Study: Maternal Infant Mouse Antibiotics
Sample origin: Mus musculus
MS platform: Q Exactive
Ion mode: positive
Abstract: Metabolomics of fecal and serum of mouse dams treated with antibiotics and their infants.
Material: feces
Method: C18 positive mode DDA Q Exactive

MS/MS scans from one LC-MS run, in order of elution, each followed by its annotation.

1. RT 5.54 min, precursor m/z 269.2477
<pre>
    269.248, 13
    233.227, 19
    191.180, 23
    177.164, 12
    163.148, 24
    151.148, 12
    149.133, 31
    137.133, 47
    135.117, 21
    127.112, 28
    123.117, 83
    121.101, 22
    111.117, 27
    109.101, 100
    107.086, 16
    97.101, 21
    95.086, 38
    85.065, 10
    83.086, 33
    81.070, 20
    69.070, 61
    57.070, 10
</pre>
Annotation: Likely formula C17H32O2 ([M+H]+, ion C17H33O2+).
Peak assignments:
- m/z 269.248 C17H33O2+ precursor
- m/z 233.227 C17H29+ loss of 2 H2O
- m/z 191.180 C14H23+ loss of C3H10O2
- m/z 151.148 C11H19+
- m/z 137.133 C10H17+
- m/z 135.117 C10H15+
- m/z 127.112 C8H15O+
- m/z 123.117 C9H15+
- m/z 121.101 C9H13+
- m/z 111.117 C8H15+
- m/z 109.101 C8H13+
- m/z 107.086 C8H11+
- m/z 97.101 C7H13+
- m/z 95.086 C7H11+
- m/z 85.065 C5H9O+
- m/z 83.086 C6H11+
- m/z 81.070 C6H9+
- m/z 69.070 C5H9+
- m/z 57.070 C4H9+
Ranked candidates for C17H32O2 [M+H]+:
- 0.16 CC(O)CC1C(C)(O)CCC2C(C)(C)CCCC21C
- 0.84 something else

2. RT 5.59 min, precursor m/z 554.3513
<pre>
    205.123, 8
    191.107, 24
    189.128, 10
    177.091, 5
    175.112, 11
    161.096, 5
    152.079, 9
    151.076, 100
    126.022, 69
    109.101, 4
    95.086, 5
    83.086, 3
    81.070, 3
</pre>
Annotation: The ion is C30H52NO6S+.
Peak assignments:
- m/z 205.123 C13H17O2+
- m/z 191.107 C12H15O2+
- m/z 189.128 C13H17O+
- m/z 177.091 C11H13O2+
- m/z 175.112 C12H15O+
- m/z 161.096 C11H13O+
- m/z 151.076 C9H11O2+
- m/z 126.022 C2H8NO3S+
- m/z 95.086 C7H11+

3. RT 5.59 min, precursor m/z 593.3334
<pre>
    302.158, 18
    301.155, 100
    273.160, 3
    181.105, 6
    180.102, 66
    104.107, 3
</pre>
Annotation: The ion is C33H45N4O6+.
Peak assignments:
- m/z 301.155 C17H21N2O3+
- m/z 180.102 C10H14NO2+

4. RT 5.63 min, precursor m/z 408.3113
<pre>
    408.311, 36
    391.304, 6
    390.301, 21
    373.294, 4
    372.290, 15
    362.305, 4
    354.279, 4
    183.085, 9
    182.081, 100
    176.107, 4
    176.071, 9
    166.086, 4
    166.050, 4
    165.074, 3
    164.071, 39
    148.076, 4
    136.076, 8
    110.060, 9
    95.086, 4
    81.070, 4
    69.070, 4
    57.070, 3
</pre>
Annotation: The ion is C24H42NO4+.
Peak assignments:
- m/z 408.311 C24H42NO4+ precursor
- m/z 390.301 C24H40NO3+ loss of H2O
- m/z 372.290 C24H38NO2+ loss of 2 H2O
- m/z 182.081 C9H12NO3+
- m/z 176.071 C10H10NO2+
- m/z 166.086 C9H12NO2+
- m/z 166.050 C8H8NO3+
- m/z 164.071 C9H10NO2+
- m/z 136.076 C8H10NO+
- m/z 110.060 C6H8NO+
- m/z 81.070 C6H9+
- m/z 69.070 C5H9+

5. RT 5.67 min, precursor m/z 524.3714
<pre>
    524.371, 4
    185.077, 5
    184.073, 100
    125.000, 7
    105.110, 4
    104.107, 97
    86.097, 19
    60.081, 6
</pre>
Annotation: LPC 18:0, C26H54NO7P, [M+H]+; lysophosphatidylcholine by its class-specific fragments.
Peak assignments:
- m/z 524.371 C26H55NO7P+ precursor
- m/z 184.073 C5H15NO4P+
- m/z 125.000 C2H6O4P+
- m/z 104.107 C5H14NO+
- m/z 86.097 C5H12N+
- m/z 60.081 C3H10N+

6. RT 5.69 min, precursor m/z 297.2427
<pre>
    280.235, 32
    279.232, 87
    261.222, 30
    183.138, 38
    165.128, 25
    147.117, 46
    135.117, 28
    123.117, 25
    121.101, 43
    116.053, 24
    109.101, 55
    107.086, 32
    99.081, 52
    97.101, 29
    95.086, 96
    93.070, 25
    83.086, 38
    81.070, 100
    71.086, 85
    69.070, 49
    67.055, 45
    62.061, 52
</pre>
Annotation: The ion is C18H33O3+.
Peak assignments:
- m/z 279.232 C18H31O2+ loss of H2O
- m/z 261.222 C18H29O+ loss of 2 H2O
- m/z 183.138 C11H19O2+
- m/z 165.128 C11H17O+
- m/z 147.117 C11H15+
- m/z 135.117 C10H15+
- m/z 123.117 C9H15+
- m/z 121.101 C9H13+
- m/z 109.101 C8H13+
- m/z 107.086 C8H11+
- m/z 99.081 C6H11O+
- m/z 97.101 C7H13+
- m/z 95.086 C7H11+
- m/z 93.070 C7H9+
- m/z 83.086 C6H11+
- m/z 81.070 C6H9+
- m/z 71.086 C5H11+
- m/z 69.070 C5H9+
- m/z 67.055 C5H7+

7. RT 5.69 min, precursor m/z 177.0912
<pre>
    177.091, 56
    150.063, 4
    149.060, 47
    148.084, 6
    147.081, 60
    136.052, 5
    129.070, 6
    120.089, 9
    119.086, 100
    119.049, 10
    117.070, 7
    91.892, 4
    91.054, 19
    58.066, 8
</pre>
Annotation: The ion is C11H13O2+.
Peak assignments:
- m/z 177.091 C11H13O2+ precursor
- m/z 149.060 C9H9O2+ loss of C2H4
- m/z 147.081 C10H11O+ loss of CH2O
- m/z 129.070 C10H9+ loss of CH4O2
- m/z 119.086 C9H11+ loss of C2H2O2
- m/z 119.049 C8H7O+ loss of C3H6O
- m/z 117.070 C9H9+ loss of C2H4O2
- m/z 91.054 C7H7+ loss of C4H6O2

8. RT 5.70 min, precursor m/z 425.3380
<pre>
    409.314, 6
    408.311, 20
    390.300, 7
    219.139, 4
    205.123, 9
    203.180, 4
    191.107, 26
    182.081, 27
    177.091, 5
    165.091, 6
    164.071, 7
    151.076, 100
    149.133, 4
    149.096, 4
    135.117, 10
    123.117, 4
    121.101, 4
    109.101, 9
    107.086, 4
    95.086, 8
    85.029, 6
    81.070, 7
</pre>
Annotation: Tentative composition C24H45N2O4+.
Peak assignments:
- m/z 408.311 C24H42NO4+ loss of NH3
- m/z 390.300 C24H40NO3+ loss of H2O + NH3
- m/z 205.123 C13H17O2+
- m/z 191.107 C12H15O2+
- m/z 182.081 C9H12NO3+
- m/z 177.091 C11H13O2+
- m/z 165.091 C10H13O2+
- m/z 164.071 C9H10NO2+
- m/z 151.076 C9H11O2+
- m/z 135.117 C10H15+
- m/z 123.117 C9H15+
- m/z 109.101 C8H13+
- m/z 107.086 C8H11+
- m/z 95.086 C7H11+
- m/z 85.029 C4H5O2+
- m/z 81.070 C6H9+

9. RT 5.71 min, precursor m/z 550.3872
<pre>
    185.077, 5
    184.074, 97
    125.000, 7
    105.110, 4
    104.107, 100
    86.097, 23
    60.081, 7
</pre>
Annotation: LPC 20:1, C28H56NO7P, [M+H]+; lysophosphatidylcholine by its class-specific fragments.
Peak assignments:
- m/z 184.074 C5H15NO4P+
- m/z 125.000 C2H6O4P+
- m/z 104.107 C5H14NO+
- m/z 86.097 C5H12N+
- m/z 60.081 C3H10N+

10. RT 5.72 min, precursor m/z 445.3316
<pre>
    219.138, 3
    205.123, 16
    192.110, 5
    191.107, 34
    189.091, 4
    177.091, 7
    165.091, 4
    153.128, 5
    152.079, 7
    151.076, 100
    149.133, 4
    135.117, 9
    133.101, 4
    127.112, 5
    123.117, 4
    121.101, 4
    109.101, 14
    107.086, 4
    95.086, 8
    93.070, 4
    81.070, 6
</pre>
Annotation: The ion is C28H45O4+.
Peak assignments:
- m/z 205.123 C13H17O2+
- m/z 191.107 C12H15O2+
- m/z 189.091 C12H13O2+
- m/z 177.091 C11H13O2+
- m/z 165.091 C10H13O2+
- m/z 153.128 C10H17O+
- m/z 151.076 C9H11O2+
- m/z 149.133 C11H17+
- m/z 135.117 C10H15+
- m/z 127.112 C8H15O+
- m/z 123.117 C9H15+
- m/z 121.101 C9H13+
- m/z 109.101 C8H13+
- m/z 107.086 C8H11+
- m/z 95.086 C7H11+
- m/z 93.070 C7H9+
- m/z 81.070 C6H9+

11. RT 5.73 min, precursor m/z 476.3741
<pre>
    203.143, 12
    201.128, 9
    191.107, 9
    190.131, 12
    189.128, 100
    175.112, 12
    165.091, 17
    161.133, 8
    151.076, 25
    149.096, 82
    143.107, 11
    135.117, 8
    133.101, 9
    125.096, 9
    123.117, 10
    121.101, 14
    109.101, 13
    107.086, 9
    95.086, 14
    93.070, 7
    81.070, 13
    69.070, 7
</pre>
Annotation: The ion is C29H50NO4+.
Peak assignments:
- m/z 203.143 C14H19O+
- m/z 201.128 C14H17O+
- m/z 191.107 C12H15O2+
- m/z 189.128 C13H17O+
- m/z 175.112 C12H15O+
- m/z 165.091 C10H13O2+
- m/z 161.133 C12H17+
- m/z 151.076 C9H11O2+
- m/z 149.096 C10H13O+
- m/z 143.107 C8H15O2+
- m/z 135.117 C10H15+
- m/z 133.101 C10H13+
- m/z 125.096 C8H13O+
- m/z 123.117 C9H15+
- m/z 121.101 C9H13+
- m/z 109.101 C8H13+
- m/z 107.086 C8H11+
- m/z 95.086 C7H11+
- m/z 93.070 C7H9+
- m/z 81.070 C6H9+
- m/z 69.070 C5H9+

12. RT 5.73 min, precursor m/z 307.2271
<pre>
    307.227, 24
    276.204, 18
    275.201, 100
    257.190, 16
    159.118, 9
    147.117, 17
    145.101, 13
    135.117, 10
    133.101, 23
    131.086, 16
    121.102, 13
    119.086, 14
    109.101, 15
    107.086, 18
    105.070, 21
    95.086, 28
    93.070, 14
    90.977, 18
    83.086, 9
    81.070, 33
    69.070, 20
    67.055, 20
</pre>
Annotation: The ion is C19H31O3+.
Peak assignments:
- m/z 307.227 C19H31O3+ precursor
- m/z 275.201 C18H27O2+ loss of CH4O
- m/z 257.190 C18H25O+ loss of CH6O2
- m/z 159.118 C12H15+
- m/z 147.117 C11H15+
- m/z 145.101 C11H13+
- m/z 135.117 C10H15+
- m/z 133.101 C10H13+
- m/z 131.086 C10H11+
- m/z 121.102 C9H13+
- m/z 119.086 C9H11+
- m/z 109.101 C8H13+
- m/z 107.086 C8H11+
- m/z 105.070 C8H9+
- m/z 95.086 C7H11+
- m/z 93.070 C7H9+
- m/z 83.086 C6H11+
- m/z 81.070 C6H9+
- m/z 69.070 C5H9+
- m/z 67.055 C5H7+
Ranked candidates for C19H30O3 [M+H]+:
- 0.10 CCC=CCC1C(=O)C=CC1CCCCCCCC(=O)OC
- 0.90 something else

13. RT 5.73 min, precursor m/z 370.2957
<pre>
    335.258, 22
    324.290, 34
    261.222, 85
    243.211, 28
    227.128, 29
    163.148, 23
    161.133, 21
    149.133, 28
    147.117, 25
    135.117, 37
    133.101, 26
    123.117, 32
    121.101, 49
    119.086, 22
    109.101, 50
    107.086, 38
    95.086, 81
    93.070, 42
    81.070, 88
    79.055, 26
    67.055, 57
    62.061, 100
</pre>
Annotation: The ion is C21H40NO4+.
Peak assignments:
- m/z 335.258 C21H35O3+ loss of H2O + NH3
- m/z 324.290 C20H38NO2+ loss of CH2O2
- m/z 261.222 C18H29O+
- m/z 243.211 C18H27+
- m/z 227.128 C12H19O4+
- m/z 163.148 C12H19+
- m/z 161.133 C12H17+
- m/z 149.133 C11H17+
- m/z 147.117 C11H15+
- m/z 135.117 C10H15+
- m/z 133.101 C10H13+
- m/z 123.117 C9H15+
- m/z 121.101 C9H13+
- m/z 119.086 C9H11+
- m/z 109.101 C8H13+
- m/z 107.086 C8H11+
- m/z 95.086 C7H11+
- m/z 93.070 C7H9+
- m/z 81.070 C6H9+
- m/z 79.055 C6H7+
- m/z 67.055 C5H7+

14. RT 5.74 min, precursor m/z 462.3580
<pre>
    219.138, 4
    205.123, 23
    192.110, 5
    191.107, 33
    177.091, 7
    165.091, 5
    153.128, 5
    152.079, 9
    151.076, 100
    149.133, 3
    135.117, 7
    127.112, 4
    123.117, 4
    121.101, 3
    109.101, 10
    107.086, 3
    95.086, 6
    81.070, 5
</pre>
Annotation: Likely formula C28H44O4 ([M+NH4]+, ion C28H48NO4+). Likely class: Prenol lipids.
Peak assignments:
- m/z 205.123 C13H17O2+
- m/z 191.107 C12H15O2+
- m/z 177.091 C11H13O2+
- m/z 165.091 C10H13O2+
- m/z 153.128 C10H17O+
- m/z 151.076 C9H11O2+
- m/z 135.117 C10H15+
- m/z 123.117 C9H15+
- m/z 109.101 C8H13+
- m/z 95.086 C7H11+
- m/z 81.070 C6H9+

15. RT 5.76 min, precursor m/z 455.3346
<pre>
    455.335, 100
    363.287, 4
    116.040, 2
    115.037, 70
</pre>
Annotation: Likely formula C24H48O6 ([M+Na]+, ion C24H48NaO6+).
Peak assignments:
- m/z 455.335 C24H48NaO6+ precursor
- m/z 363.287 C21H40NaO3+ loss of C3H8O3
- m/z 115.037 C3H8NaO3+

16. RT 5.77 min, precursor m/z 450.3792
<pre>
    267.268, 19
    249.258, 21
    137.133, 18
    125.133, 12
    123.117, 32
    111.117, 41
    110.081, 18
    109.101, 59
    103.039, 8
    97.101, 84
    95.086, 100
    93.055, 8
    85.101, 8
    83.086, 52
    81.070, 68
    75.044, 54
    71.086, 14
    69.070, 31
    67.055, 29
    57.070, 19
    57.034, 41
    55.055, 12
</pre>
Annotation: Likely formula C24H48O6 ([M+NH4]+, ion C24H52NO6+). Likely class: Fatty Acyls.
Peak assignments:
- m/z 137.133 C10H17+
- m/z 125.133 C9H17+
- m/z 123.117 C9H15+
- m/z 111.117 C8H15+
- m/z 109.101 C8H13+
- m/z 103.039 C4H7O3+
- m/z 97.101 C7H13+
- m/z 95.086 C7H11+
- m/z 93.055 C3H9O3+
- m/z 85.101 C6H13+
- m/z 83.086 C6H11+
- m/z 81.070 C6H9+
- m/z 75.044 C3H7O2+
- m/z 71.086 C5H11+
- m/z 69.070 C5H9+
- m/z 67.055 C5H7+
- m/z 57.070 C4H9+
- m/z 57.034 C3H5O+
- m/z 55.055 C4H7+

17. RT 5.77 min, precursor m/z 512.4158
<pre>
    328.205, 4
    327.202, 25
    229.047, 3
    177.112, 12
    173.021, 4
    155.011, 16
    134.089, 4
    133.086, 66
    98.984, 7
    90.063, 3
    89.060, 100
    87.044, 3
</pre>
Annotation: Likely formula C26H54O8 ([M+NH4]+, ion C26H58NO8+).
Peak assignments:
- m/z 327.202 C14H31O8+
- m/z 177.112 C8H17O4+
- m/z 133.086 C6H13O3+
- m/z 89.060 C4H9O2+
Ranked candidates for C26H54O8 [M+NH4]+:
- 0.30 Dodecylheptaglycol, CCCCCCCCCCCCOCCOCCOCCOCCOCCOCCOCCO
- 0.05 CCCCCCCCCCC(C)OCCOCCOCCOCCOCCOCCOCCO (in silico)
- 0.65 something else

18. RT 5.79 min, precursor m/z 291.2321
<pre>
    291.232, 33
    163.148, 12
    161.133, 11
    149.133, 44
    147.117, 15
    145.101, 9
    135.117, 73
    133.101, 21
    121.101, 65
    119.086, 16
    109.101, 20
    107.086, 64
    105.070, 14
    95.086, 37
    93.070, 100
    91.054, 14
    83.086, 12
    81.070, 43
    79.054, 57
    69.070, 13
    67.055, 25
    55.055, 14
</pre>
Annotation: The ion is C19H31O2+.
Peak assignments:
- m/z 291.232 C19H31O2+ precursor
- m/z 163.148 C12H19+
- m/z 161.133 C12H17+
- m/z 149.133 C11H17+
- m/z 147.117 C11H15+
- m/z 145.101 C11H13+
- m/z 135.117 C10H15+
- m/z 133.101 C10H13+
- m/z 121.101 C9H13+
- m/z 119.086 C9H11+
- m/z 109.101 C8H13+
- m/z 107.086 C8H11+
- m/z 105.070 C8H9+
- m/z 95.086 C7H11+
- m/z 93.070 C7H9+
- m/z 91.054 C7H7+
- m/z 83.086 C6H11+
- m/z 81.070 C6H9+
- m/z 79.054 C6H7+
- m/z 69.070 C5H9+
- m/z 67.055 C5H7+
- m/z 55.055 C4H7+

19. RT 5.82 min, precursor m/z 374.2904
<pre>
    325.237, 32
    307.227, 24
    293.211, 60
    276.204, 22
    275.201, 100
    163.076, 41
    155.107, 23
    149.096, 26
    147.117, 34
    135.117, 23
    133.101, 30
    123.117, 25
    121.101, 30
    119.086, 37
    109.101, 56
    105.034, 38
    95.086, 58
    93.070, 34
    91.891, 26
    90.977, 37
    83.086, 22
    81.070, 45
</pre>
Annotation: Likely formula C20H36O5 ([M+NH4]+, ion C20H40NO5+).
Peak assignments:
- m/z 325.237 C19H33O4+ loss of CH7NO
- m/z 307.227 C19H31O3+ loss of CH9NO2
- m/z 293.211 C18H29O3+ loss of C2H11NO2
- m/z 275.201 C18H27O2+ loss of C2H13NO3
- m/z 163.076 C10H11O2+
- m/z 155.107 C9H15O2+
- m/z 149.096 C10H13O+
- m/z 147.117 C11H15+
- m/z 135.117 C10H15+
- m/z 133.101 C10H13+
- m/z 123.117 C9H15+
- m/z 121.101 C9H13+
- m/z 119.086 C9H11+
- m/z 109.101 C8H13+
- m/z 105.034 C7H5O+
- m/z 95.086 C7H11+
- m/z 93.070 C7H9+
- m/z 83.086 C6H11+
- m/z 81.070 C6H9+

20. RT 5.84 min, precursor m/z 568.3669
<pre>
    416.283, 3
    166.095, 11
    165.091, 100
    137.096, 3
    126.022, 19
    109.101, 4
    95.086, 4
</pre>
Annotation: Likely formula C31H53NO6S ([M+H]+, ion C31H54NO6S+).
Peak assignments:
- m/z 165.091 C10H13O2+
- m/z 126.022 C2H8NO3S+
- m/z 95.086 C7H11+
Ranked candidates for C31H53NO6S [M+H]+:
- 0.19 Cc1c(C)c2c(c(C)c1O)CCC(C)(CCCC(C)CCCC(C)CCCC(C)C(=O)NCCS(=O)(=O)O)O2 (in silico)
- 0.81 something else

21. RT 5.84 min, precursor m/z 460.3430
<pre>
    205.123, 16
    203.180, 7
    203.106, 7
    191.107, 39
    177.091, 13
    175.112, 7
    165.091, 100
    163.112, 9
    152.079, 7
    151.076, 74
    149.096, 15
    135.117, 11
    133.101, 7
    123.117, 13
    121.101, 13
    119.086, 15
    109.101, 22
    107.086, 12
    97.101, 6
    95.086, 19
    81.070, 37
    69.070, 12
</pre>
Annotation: The ion is C28H46NO4+.
Peak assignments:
- m/z 205.123 C13H17O2+
- m/z 203.180 C15H23+
- m/z 203.106 C13H15O2+
- m/z 191.107 C12H15O2+
- m/z 177.091 C11H13O2+
- m/z 175.112 C12H15O+
- m/z 165.091 C10H13O2+
- m/z 163.112 C11H15O+
- m/z 151.076 C9H11O2+
- m/z 149.096 C10H13O+
- m/z 135.117 C10H15+
- m/z 133.101 C10H13+
- m/z 123.117 C9H15+
- m/z 121.101 C9H13+
- m/z 119.086 C9H11+
- m/z 109.101 C8H13+
- m/z 107.086 C8H11+
- m/z 97.101 C7H13+
- m/z 95.086 C7H11+
- m/z 81.070 C6H9+
- m/z 69.070 C5H9+

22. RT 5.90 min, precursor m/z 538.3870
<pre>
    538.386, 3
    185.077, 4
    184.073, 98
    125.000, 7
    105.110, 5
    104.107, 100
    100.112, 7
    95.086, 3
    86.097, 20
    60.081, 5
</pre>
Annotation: lysophosphatidylcholine; LPC 19:0; C27H56NO7P; [M+H]+. Branching and the place of the chain on the backbone are not determined.
Peak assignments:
- m/z 538.386 C27H57NO7P+ precursor
- m/z 184.073 C5H15NO4P+
- m/z 125.000 C2H6O4P+
- m/z 104.107 C5H14NO+
- m/z 100.112 C6H14N+
- m/z 86.097 C5H12N+
- m/z 60.081 C3H10N+

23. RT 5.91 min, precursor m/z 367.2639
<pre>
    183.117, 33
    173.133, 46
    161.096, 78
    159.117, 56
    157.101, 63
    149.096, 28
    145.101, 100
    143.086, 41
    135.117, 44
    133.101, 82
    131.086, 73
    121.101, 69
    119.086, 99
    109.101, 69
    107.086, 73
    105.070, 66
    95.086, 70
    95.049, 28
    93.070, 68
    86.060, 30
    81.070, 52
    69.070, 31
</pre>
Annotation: The ion is C25H35O2+. Likely class: Prenol lipids.
Peak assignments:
- m/z 183.117 C14H15+
- m/z 173.133 C13H17+
- m/z 161.096 C11H13O+
- m/z 159.117 C12H15+
- m/z 157.101 C12H13+
- m/z 149.096 C10H13O+
- m/z 145.101 C11H13+
- m/z 143.086 C11H11+
- m/z 135.117 C10H15+
- m/z 133.101 C10H13+
- m/z 131.086 C10H11+
- m/z 121.101 C9H13+
- m/z 119.086 C9H11+
- m/z 109.101 C8H13+
- m/z 107.086 C8H11+
- m/z 105.070 C8H9+
- m/z 95.086 C7H11+
- m/z 95.049 C6H7O+
- m/z 93.070 C7H9+
- m/z 81.070 C6H9+
- m/z 69.070 C5H9+
Ranked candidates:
- 0.19 CC(C=O)=CC=CC=C(C)C=CC=C(C)C=CC1C(C)=CC(O)CC1(C)C as [M+H]+
- 0.08 CC(C=O)=CC=CC=C(C)C=CC=C(C)C=CC1(O)C(C)(C)CCCC1(C)O as [M+H-H2O]+
- 0.73 something else

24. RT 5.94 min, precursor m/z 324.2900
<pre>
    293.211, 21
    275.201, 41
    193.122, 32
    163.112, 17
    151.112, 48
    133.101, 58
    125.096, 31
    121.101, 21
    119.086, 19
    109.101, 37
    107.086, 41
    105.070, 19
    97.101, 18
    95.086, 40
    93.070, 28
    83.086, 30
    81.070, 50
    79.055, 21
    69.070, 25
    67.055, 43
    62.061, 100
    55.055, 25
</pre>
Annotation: Fragments are those of a N-acylethanolamine. Mass fits NAE 18:2, C20H37NO2, as [M+H]+.
Peak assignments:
- m/z 163.112 C11H15O+
- m/z 151.112 C10H15O+
- m/z 133.101 C10H13+
- m/z 125.096 C8H13O+
- m/z 121.101 C9H13+
- m/z 119.086 C9H11+
- m/z 109.101 C8H13+
- m/z 107.086 C8H11+
- m/z 105.070 C8H9+
- m/z 97.101 C7H13+
- m/z 95.086 C7H11+
- m/z 93.070 C7H9+
- m/z 83.086 C6H11+
- m/z 81.070 C6H9+
- m/z 79.055 C6H7+
- m/z 69.070 C5H9+
- m/z 67.055 C5H7+
- m/z 62.061 C2H8NO+
- m/z 55.055 C4H7+

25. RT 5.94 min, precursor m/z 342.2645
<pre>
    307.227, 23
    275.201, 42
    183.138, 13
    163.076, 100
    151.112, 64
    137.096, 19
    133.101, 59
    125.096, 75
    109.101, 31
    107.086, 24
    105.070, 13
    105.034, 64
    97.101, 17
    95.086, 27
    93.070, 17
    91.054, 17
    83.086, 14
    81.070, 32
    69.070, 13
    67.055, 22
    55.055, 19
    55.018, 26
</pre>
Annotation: The ion is C19H36NO4+.
Peak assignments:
- m/z 307.227 C19H31O3+ loss of H2O + NH3
- m/z 275.201 C18H27O2+ loss of CH9NO2
- m/z 183.138 C11H19O2+
- m/z 163.076 C10H11O2+
- m/z 151.112 C10H15O+
- m/z 137.096 C9H13O+
- m/z 133.101 C10H13+
- m/z 125.096 C8H13O+
- m/z 109.101 C8H13+
- m/z 107.086 C8H11+
- m/z 105.070 C8H9+
- m/z 105.034 C7H5O+
- m/z 97.101 C7H13+
- m/z 95.086 C7H11+
- m/z 93.070 C7H9+
- m/z 91.054 C7H7+
- m/z 83.086 C6H11+
- m/z 81.070 C6H9+
- m/z 69.070 C5H9+
- m/z 67.055 C5H7+
- m/z 55.055 C4H7+
- m/z 55.018 C3H3O+
